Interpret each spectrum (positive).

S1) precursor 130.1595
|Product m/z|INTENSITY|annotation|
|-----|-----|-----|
|74.0966|194|C4H12N+ loss of C4H8|
|88.1124|130|C5H14N+ loss of C3H6|
|130.1594|999|precursor|
The ion is C8H20N+. Class: Organonitrogen compounds. Confidence 1.00. Elutes at 0.4 min.

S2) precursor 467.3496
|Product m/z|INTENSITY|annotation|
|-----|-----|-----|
|76.0394|30||
|158.0820|75|C7H12NO3+|
|201.1641|86|C15H21+|
|304.1724|57||
|321.2589|90|C24H33+ loss of C2H14N2O5|
|339.2682|167||
|414.3019|999|C26H40NO3+ loss of 2 H2O + NH3|
|432.3121|178|C26H42NO4+ loss of H2O + NH3|
The ion is C26H47N2O5+. Class: Steroids and steroid derivatives. Confidence 1.00. Elutes at 0.6 min.

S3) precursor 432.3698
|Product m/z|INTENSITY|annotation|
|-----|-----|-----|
|107.0859|625|C8H11+|
|119.0859|85|C9H11+|
|123.1173|999|C9H15+|
|151.1119|194|C10H15O+|
|169.1228|546|C10H17O2+|
|366.7676|45||
Level 4: C24H46O5 | [M+NH4]+. Elutes at 2.3 min.

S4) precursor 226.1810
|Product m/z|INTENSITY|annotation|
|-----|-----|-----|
|71.0496|61|C4H7O+ loss of C9H17NO|
|79.0545|98|C6H7+ loss of C7H17NO2|
|81.0702|999|C6H9+ loss of C7H15NO2|
|83.0858|200|C6H11+ loss of C7H13NO2|
|90.9768|336||
|91.0545|99|C7H7+ loss of C6H17NO2|
|93.0703|333|C7H9+ loss of C6H15NO2|
|95.0858|706|C7H11+ loss of C6H13NO2|
|97.0653|83|C6H9O+ loss of C7H15NO|
|97.1012|81|C7H13+ loss of C6H11NO2|
|103.1316|58||
|107.0860|562|C8H11+ loss of C5H13NO2|
|109.1015|118|C8H13+ loss of C5H11NO2|
|111.0809|73|C7H11O+ loss of C6H13NO|
|121.1014|332|C9H13+ loss of C4H11NO2|
|131.0860|365|C10H11+ loss of C3H13NO2|
|135.1169|53|C10H15+ loss of C3H9NO2|
|147.1171|84|C11H15+ loss of C2H9NO2|
|149.1326|97|C11H17+ loss of C2H7NO2|
|163.1488|350|C12H19+ loss of CH5NO2|
|173.1330|832|C13H17+ loss of 2 H2O + NH3|
|180.1758|217|C12H22N+ loss of CH2O2|
|180.8225|53||
|191.1439|292|C13H19O+ loss of H2O + NH3|
|209.1551|257|C13H21O2+ loss of NH3|
|226.1812|404|precursor|
The ion is C13H24NO2+. Confidence 1.00. Elutes at 2.9 min.

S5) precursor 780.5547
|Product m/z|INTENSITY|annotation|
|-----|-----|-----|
|71.0731|52||
|71.0857|44|C5H11+|
|81.0704|90|C6H9+|
|86.0967|452|C5H12N+|
|95.0859|91|C7H11+|
|109.1015|51|C8H13+|
|146.9823|999|C2H5NaO4P+|
|465.2410|55||
|575.5046|213||
|597.4878|604||
|721.4807|607|C39H71NaO8P+ loss of C3H9N|
|780.5544|903|precursor|
Ion C42H80NNaO8P+, likely [M+Na]+ of C42H80NO8P; structure open. Class: Glycerophospholipids. Confidence 0.98. Elutes at 5.1 min.

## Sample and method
Organism: Homo sapiens
Mass spectrometer: Thermo Q Exactive Plus Orbitrap
Preparation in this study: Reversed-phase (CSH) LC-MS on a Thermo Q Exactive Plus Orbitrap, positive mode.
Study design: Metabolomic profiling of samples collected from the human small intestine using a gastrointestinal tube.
Study: ST001794 GI tube dataset CSHpos
